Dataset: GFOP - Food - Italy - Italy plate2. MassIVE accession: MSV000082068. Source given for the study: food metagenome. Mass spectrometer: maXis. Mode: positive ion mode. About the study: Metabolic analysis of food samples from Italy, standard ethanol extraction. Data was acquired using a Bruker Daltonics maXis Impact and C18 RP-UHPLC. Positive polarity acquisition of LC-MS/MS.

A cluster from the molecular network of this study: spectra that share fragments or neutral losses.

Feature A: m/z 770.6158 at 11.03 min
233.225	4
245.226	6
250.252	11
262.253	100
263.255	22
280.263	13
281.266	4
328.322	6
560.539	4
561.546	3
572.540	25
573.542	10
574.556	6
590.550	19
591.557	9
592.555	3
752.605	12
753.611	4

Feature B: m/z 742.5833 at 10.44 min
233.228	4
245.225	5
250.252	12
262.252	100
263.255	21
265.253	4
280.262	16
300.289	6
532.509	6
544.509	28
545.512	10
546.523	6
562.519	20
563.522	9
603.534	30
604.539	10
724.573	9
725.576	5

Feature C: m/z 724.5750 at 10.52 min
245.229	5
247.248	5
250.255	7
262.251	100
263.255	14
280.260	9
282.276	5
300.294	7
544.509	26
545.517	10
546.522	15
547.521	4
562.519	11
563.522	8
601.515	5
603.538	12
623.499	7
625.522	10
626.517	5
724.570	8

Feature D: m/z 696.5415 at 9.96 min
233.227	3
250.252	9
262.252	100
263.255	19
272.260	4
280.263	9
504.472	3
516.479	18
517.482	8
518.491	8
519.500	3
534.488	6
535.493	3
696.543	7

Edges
B to A: +28.032, +C2H4
C to B: +18.008, +H2O
D to C: +28.033, +C2H4

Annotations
A: Lipid HexCer 38:2;O3 (C44H83NO9, [M+H]+); chains and positions are not fixed.
B: Fragments: 603.534 C39H71O4+, 562.519 C36H68NO3+, 544.509 C36H66NO2+, 262.252 C18H32N+. Ion C42H80NO9+, likely [M+H]+ of C42H79NO9; structure open. Estimated probability 0.98.
C: Level 3: C42H77NO8 | [M+H]+ | HexCer 18:2;O2/18:1 or isomer.
D: Peaks explained: 262.252 C18H32N+, 250.252 C17H32N+. Ion C40H74NO8+, likely [M+H]+ of C40H73NO8; structure open. Estimated probability 0.99.
